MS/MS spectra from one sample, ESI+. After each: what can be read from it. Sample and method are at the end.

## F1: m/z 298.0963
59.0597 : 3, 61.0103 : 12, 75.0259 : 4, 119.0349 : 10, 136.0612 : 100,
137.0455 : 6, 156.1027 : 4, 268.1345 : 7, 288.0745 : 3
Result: C11H15N5O3S, seen as [M+H]+. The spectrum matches 5'-methylthioadenosine, CSCC1OC(n2cnc3c(N)ncnc32)C(O)C1O (MSI level 2). Compound class: Nucleosides, nucleotides, and analogues > 5-deoxyribonucleosides. It comes off at 1.7 min.
Peak formulas, by exact mass: 61.0103 C2H5S+; 75.0259 C3H7S+; 119.0349 C5H3N4+; 136.0612 C5H6N5+ protonated adenine; 137.0455 C5H5N4O+

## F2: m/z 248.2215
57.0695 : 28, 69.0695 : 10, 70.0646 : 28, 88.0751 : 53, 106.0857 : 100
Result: The ion is C13H30NO3+. Class: Organonitrogen compounds. (p = 0.99). It comes off at 1.3 min.
Peak formulas, by exact mass: 57.0695 C4H9+; 69.0695 C5H9+; 70.0646 C4H8N+; 88.0751 C4H10NO+; 106.0857 C4H12NO2+

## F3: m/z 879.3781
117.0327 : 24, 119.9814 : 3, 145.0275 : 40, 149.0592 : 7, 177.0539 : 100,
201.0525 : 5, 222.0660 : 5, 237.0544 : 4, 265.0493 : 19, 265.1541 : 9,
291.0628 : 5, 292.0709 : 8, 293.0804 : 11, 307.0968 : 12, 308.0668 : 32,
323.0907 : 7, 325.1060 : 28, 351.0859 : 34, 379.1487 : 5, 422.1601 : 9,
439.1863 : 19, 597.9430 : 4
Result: C48H55N4O12+; most likely C48H54N4O12 as [M+H]+. No structure assigned. (p = 0.92). It comes off at 1.1 min.
Structure candidates for C48H54N4O12 [M+H]+, most likely first: 0.14 COc1cc(C=CC(=O)NCCCCNC(=O)C=Cc2cc(OC)c3c(c2)C(C(=O)NCCCCNC(=O)C=Cc2ccc(O)c(OC)c2)C(c2ccc(O)c(OC)c2)O3)ccc1O (in silico); 0.86 none of these
Peak formulas, by exact mass: 117.0327 C8H5O+; 145.0275 C9H5O2+; 149.0592 C9H9O2+; 177.0539 C10H9O3+; 201.0525 C12H9O3+; 265.1541 C14H21N2O3+; 291.0628 C18H11O4+; 351.0859 C21H11N4O2+; 379.1487 C18H23N2O7+; 439.1863 C27H25N3O3+•

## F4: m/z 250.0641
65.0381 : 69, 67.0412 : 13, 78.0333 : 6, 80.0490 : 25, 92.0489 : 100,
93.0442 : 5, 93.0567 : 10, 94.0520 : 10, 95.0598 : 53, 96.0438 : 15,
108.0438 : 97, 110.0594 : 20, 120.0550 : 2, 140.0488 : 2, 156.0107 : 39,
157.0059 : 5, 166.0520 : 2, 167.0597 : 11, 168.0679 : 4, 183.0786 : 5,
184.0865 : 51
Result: [M+H]+ of Sulfapyridine (C11H11N3O2S); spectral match. Nc1ccc(S(=O)(=O)Nc2ccccn2)cc1. Compound class: Benzenoids / Benzene and substituted derivatives. It comes off at 1.1 min.
Peak formulas, by exact mass: 65.0381 C5H5+; 78.0333 C5H4N+ from *c1ccccn1; 80.0490 C5H6N+ from *c1ccccn1; 92.0489 C6H6N+ from *c1ccc(N)cc1; 93.0442 C5H5N2+ from *Nc1ccccn1; 93.0567 C6H7N+•; 95.0598 C5H7N2+ from *Nc1ccccn1; 96.0438 C5H6NO+; 108.0438 C6H6NO+; 110.0594 C6H8NO+; 120.0550 C6H6N3+; 156.0107 C6H6NO2S+ from *S(=O)(=O)c1ccc(N)cc1; 167.0597 C11H7N2+; 184.0865 C11H10N3+

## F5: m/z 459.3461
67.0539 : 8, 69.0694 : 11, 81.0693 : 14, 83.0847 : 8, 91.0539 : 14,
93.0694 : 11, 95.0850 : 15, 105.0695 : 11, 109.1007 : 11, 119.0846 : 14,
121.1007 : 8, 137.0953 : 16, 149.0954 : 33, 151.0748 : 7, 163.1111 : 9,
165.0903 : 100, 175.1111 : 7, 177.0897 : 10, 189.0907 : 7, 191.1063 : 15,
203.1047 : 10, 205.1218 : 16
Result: The ion is C29H47O4+. Class: Prenol lipids. (p = 1.00). It comes off at 1.1 min.
Structure candidates for C29H46O4 [M+H]+, most likely first: 0.14 CC(=CCCC(C)CCCC(C)CCCC1(C)CCc2c(C)c(O)c(C)c(C)c2O1)C(=O)O (in silico); 0.10 Cc1c(C)c2c(c(C=O)c1O)CCC(C)(C(=O)CCC(C)CCCC(C)CCCC(C)C)O2; 0.76 none of these
Peak formulas, by exact mass: 67.0539 C5H7+; 69.0694 C5H9+; 81.0693 C6H9+; 83.0847 C6H11+; 91.0539 C7H7+; 93.0694 C7H9+; 95.0850 C7H11+; 105.0695 C8H9+; 109.1007 C8H13+; 119.0846 C9H11+; 121.1007 C9H13+; 137.0953 C9H13O+; 149.0954 C10H13O+; 151.0748 C9H11O2+; 163.1111 C11H15O+; 165.0903 C10H13O2+; 175.1111 C12H15O+; 177.0897 C11H13O2+; 189.0907 C12H13O2+; 191.1063 C12H15O2+; 203.1047 C13H15O2+; 205.1218 C13H17O2+

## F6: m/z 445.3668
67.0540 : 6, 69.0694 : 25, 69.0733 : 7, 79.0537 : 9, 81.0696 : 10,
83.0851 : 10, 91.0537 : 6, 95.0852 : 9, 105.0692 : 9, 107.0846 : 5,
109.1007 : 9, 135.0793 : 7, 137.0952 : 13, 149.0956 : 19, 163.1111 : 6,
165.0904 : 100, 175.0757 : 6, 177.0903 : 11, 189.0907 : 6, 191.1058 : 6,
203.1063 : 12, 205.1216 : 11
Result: C29H49O3+; most likely C29H48O3 as [M+H]+. No structure assigned. Class: Prenol lipids. (p = 0.72). It comes off at 0.9 min.
Structure candidates for C29H48O3 [M+H]+, most likely first: 0.13 Cc1c(C)c2c(c(C)c1O)CC(=O)C(C)(CCCC(C)CCCC(C)CCCC(C)C)O2; 0.03 Cc1c(C)c2c(c(C)c1O)CCC(C)(CCCC(C)CCCC(C)CCCC1(C)CO1)O2 (in silico); 0.84 none of these
Peak formulas, by exact mass: 67.0540 C5H7+; 69.0694 C5H9+; 79.0537 C6H7+; 81.0696 C6H9+; 83.0851 C6H11+; 91.0537 C7H7+; 95.0852 C7H11+; 105.0692 C8H9+; 107.0846 C8H11+; 109.1007 C8H13+; 135.0793 C9H11O+; 137.0952 C9H13O+; 149.0956 C10H13O+; 163.1111 C11H15O+; 165.0904 C10H13O2+; 177.0903 C11H13O2+; 189.0907 C12H13O2+; 191.1058 C12H15O2+; 203.1063 C13H15O2+; 205.1216 C13H17O2+

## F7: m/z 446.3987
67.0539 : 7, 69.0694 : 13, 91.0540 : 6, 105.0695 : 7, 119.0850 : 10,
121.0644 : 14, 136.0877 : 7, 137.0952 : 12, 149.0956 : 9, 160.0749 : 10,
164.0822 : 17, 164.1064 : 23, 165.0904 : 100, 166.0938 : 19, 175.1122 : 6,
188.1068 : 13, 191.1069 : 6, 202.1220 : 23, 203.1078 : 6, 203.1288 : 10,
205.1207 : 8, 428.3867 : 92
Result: Tentative composition C29H52NO2+. (p = 0.63). It comes off at 0.9 min.
Structure candidates for C29H48O2 [M+NH4]+, most likely first: 0.06 C=C(C)CCCC(C)CCCC(C)CCCC1(C)CCc2c(C)c(O)c(C)c(C)c2O1; 0.06 Cc1c(C)c2c(c(C)c1O)CCC(C)(CCCC(C)C=CCC(C)CCCC(C)C)O2; 0.88 none of these
Peak formulas, by exact mass: 67.0539 C5H7+; 69.0694 C5H9+; 91.0540 C7H7+; 105.0695 C8H9+; 119.0850 C9H11+; 121.0644 C8H9O+; 137.0952 C9H13O+; 149.0956 C10H13O+; 160.0749 C10H10NO+; 164.0822 C10H12O2+•; 164.1064 C10H14NO+; 165.0904 C10H13O2+; 188.1068 C12H14NO+; 202.1220 C13H16NO+; 203.1288 C13H17NO+•; 205.1207 C13H17O2+; 428.3867 C29H50NO+

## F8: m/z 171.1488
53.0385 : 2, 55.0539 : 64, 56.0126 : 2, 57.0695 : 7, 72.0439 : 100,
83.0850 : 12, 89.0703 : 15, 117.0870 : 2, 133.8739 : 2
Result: C9H19N2O+; most likely C9H18N2O as [M+H]+. No structure assigned. (p = 0.97). It comes off at 1.0 min.
Structure candidates for C9H18N2O [M+H]+, most likely first: 0.40 3-Cyclohexyl-1,1-dimethylurea, CN(C)C(=O)NC1CCCCC1; 0.60 none of these
Peak formulas, by exact mass: 55.0539 C4H7+; 57.0695 C4H9+; 72.0439 C3H6NO+; 83.0850 C6H11+; 89.0703 C3H9N2O+

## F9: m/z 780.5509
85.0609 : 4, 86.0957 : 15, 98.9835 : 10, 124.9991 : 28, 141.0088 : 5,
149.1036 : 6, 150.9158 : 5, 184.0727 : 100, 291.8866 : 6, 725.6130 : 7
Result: Lipid: PC 36:5 (C44H78NO8P, [M+H]+). It comes off at 1.4 min.
Peak formulas, by exact mass: 86.0957 C5H12N+; 98.9835 H4O4P+; 124.9991 C2H6O4P+; 184.0727 C5H15NO4P+

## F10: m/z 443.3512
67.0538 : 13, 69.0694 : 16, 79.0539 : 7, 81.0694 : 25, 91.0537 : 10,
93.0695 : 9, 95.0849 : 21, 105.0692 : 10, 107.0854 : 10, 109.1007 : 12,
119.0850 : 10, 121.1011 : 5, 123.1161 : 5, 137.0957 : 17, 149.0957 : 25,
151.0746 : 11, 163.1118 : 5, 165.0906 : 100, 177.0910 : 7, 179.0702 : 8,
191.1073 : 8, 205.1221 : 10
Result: The ion is C29H47O3+. Class: Prenol lipids. (p = 1.00). It comes off at 0.9 min.
Structure candidates, most likely first: 0.14 13'-carboxy-alpha-tocopherol, Cc1c(C)c2c(c(C)c1O)CCC(C)(CCCC(C)CCCC(C)CCCC(C)C(=O)O)O2 as [M+H-H2O]+; 0.13 CC(C)=CCCC(C)=CCCC(C)=CCCC(C)(O)CCc1c(C)c(O)c(C)c(C)c1O as [M+H]+; 0.73 none of these
Peak formulas, by exact mass: 67.0538 C5H7+; 69.0694 C5H9+; 79.0539 C6H7+; 81.0694 C6H9+; 91.0537 C7H7+; 93.0695 C7H9+; 95.0849 C7H11+; 105.0692 C8H9+; 107.0854 C8H11+; 109.1007 C8H13+; 119.0850 C9H11+; 121.1011 C9H13+; 123.1161 C9H15+; 137.0957 C9H13O+; 149.0957 C10H13O+; 151.0746 C9H11O2+; 165.0906 C10H13O2+

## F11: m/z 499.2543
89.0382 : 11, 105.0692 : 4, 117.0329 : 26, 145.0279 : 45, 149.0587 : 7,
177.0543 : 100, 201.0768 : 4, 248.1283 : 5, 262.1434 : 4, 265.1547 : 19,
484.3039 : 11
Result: No annotation. It comes off at 1.1 min.

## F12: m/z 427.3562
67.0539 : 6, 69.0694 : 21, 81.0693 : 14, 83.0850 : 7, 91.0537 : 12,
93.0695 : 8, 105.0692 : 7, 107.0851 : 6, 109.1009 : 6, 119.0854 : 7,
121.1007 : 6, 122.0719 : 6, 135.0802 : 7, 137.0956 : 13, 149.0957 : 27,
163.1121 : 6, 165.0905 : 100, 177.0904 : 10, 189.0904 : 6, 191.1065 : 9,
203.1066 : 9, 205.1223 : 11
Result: The ion is C29H47O2+. Class: Prenol lipids. (p = 0.98). It comes off at 0.9 min.
Peak formulas, by exact mass: 67.0539 C5H7+; 69.0694 C5H9+; 81.0693 C6H9+; 83.0850 C6H11+; 91.0537 C7H7+; 93.0695 C7H9+; 105.0692 C8H9+; 107.0851 C8H11+; 109.1009 C8H13+; 119.0854 C9H11+; 121.1007 C9H13+; 135.0802 C9H11O+; 137.0956 C9H13O+; 149.0957 C10H13O+; 165.0905 C10H13O2+; 177.0904 C11H13O2+; 189.0904 C12H13O2+; 191.1065 C12H15O2+

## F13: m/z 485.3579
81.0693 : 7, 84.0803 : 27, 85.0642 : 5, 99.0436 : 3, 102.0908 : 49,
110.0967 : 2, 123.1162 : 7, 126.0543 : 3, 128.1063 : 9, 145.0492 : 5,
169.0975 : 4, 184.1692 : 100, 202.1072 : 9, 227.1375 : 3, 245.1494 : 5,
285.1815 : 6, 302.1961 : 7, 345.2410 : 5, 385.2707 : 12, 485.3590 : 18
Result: C26H49N2O6+; most likely C26H48N2O6 as [M+H]+. No structure assigned. (p = 0.95). It comes off at 1.0 min.
Structure candidates for C26H48N2O6 [M+H]+, most likely first: 0.49 CC1(C)CC(OC(=O)CCC(=O)OC2CC(C)(C)N(CCO)C(C)(C)C2)CC(C)(C)N1CCO; 0.05 CCON1C(C)(C)CC(OC(=O)CCC(=O)OC2CC(C)(C)N(OCC)C(C)(C)C2)CC1(C)C; 0.46 none of these
Peak formulas, by exact mass: 81.0693 C6H9+; 84.0803 C5H10N+; 85.0642 C5H9O+; 102.0908 C5H12NO+; 123.1162 C9H15+; 128.1063 C7H14NO+; 145.0492 C6H9O4+; 184.1692 C11H22NO+; 385.2707 C25H37O3+; 485.3590 precursor

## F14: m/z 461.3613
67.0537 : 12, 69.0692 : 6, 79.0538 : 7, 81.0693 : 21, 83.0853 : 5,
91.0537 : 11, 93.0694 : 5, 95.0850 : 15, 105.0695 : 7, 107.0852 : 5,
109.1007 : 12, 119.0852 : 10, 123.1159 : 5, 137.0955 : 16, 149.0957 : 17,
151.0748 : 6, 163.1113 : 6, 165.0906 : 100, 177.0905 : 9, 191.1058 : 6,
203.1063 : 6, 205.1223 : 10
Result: The ion is C29H49O4+. Class: Prenol lipids. (p = 0.99). It comes off at 0.9 min.
Peak formulas, by exact mass: 67.0537 C5H7+; 69.0692 C5H9+; 79.0538 C6H7+; 81.0693 C6H9+; 83.0853 C6H11+; 91.0537 C7H7+; 93.0694 C7H9+; 95.0850 C7H11+; 105.0695 C8H9+; 107.0852 C8H11+; 109.1007 C8H13+; 119.0852 C9H11+; 123.1159 C9H15+; 137.0955 C9H13O+; 149.0957 C10H13O+; 151.0748 C9H11O2+; 163.1113 C11H15O+; 165.0906 C10H13O2+; 177.0905 C11H13O2+; 191.1058 C12H15O2+; 203.1063 C13H15O2+

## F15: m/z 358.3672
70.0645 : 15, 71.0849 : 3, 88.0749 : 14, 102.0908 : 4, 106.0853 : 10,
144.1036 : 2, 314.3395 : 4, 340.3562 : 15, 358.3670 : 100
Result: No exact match. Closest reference: Lauryldiethanolamine, CCCCCCCCCCCCN(CCO)CCO ([M+H]+ 274.2741), shifted by +84.0939 (+C6H12). 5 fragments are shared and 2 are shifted. So [M+H]+ of C22H47NO2. Treat the relationship as a lead only. It comes off at 1.1 min.
Peak formulas, by exact mass: 70.0645 C4H8N+; 71.0849 C5H11+; 88.0749 C4H10NO+; 102.0908 C5H12NO+; 106.0853 C4H12NO2+; 314.3395 C20H44NO+; 340.3562 C22H46NO+; 358.3670 precursor

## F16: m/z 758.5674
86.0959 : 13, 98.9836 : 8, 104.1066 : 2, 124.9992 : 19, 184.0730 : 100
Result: PC 34:2, C42H80NO8P, [M+H]+; phosphatidylcholine by its class-specific fragments. Only the total of carbons and double bonds is known. It comes off at 1.4 min.
Peak formulas, by exact mass: 86.0959 C5H12N+; 98.9836 H4O4P+; 124.9992 C2H6O4P+; 184.0730 C5H15NO4P+

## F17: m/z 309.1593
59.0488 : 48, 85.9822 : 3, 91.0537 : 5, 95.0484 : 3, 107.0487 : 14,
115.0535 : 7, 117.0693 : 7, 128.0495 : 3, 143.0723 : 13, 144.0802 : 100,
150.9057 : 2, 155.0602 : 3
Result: C19H21N2O2+; most likely C19H20N2O2 as [M+H]+. No structure assigned. Class: Indoles and derivatives. (p = 0.93). It comes off at 1.0 min.
Structure candidates for C19H20N2O2 [M+H]+, most likely first: 0.17 3-(4-hydroxyphenyl)-N-[2-(1H-indol-3-yl)ethyl]propanamide, O=C(CCc1ccc(O)cc1)NCCc1c[nH]c2ccccc12 (in silico); 0.83 none of these
Peak formulas, by exact mass: 59.0488 C3H7O+; 91.0537 C7H7+; 107.0487 C7H7O+; 115.0535 C9H7+; 117.0693 C9H9+; 143.0723 C10H9N+•; 144.0802 C10H10N+

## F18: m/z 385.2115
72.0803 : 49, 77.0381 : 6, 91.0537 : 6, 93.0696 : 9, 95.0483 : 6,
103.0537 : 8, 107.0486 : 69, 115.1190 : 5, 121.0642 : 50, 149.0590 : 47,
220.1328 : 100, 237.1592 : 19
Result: The ion is C22H29N2O4+. (p = 1.00). It comes off at 1.1 min.
Peak formulas, by exact mass: 72.0803 C4H10N+; 77.0381 C6H5+; 91.0537 C7H7+; 93.0696 C7H9+; 95.0483 C6H7O+; 103.0537 C8H7+; 107.0486 C7H7O+; 121.0642 C8H9O+; 149.0590 C9H9O2+; 220.1328 C13H18NO2+; 237.1592 C13H21N2O2+

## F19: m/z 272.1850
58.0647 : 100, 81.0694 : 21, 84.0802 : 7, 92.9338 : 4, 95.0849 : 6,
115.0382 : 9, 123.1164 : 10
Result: The ion is C14H26NO4+. Class: Fatty Acyls. (p = 1.00). It comes off at 1.3 min.
Peak formulas, by exact mass: 58.0647 C3H8N+; 81.0694 C6H9+; 84.0802 C5H10N+; 95.0849 C7H11+; 115.0382 C5H7O3+; 123.1164 C9H15+

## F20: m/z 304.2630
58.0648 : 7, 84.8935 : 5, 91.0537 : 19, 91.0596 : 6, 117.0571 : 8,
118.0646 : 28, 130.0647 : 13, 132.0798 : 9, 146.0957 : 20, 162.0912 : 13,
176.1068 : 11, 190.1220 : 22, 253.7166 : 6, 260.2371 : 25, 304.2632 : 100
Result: The ion is C20H34NO+. (p = 0.97). It comes off at 1.3 min.
Peak formulas, by exact mass: 58.0648 C3H8N+; 91.0537 C7H7+; 117.0571 C8H7N+•; 118.0646 C8H8N+; 130.0647 C9H8N+; 132.0798 C9H10N+; 146.0957 C10H12N+; 162.0912 C10H12NO+; 176.1068 C11H14NO+; 190.1220 C12H16NO+; 304.2632 precursor

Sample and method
Instrument: Orbitrap ID-X
Method: MS2 acquisition, positive mode, Orbitrap ID-X
Run type: pooled QC
Data set: Cold Spring Harbor metabolomics course Fecal,cecal,embryo mouse data
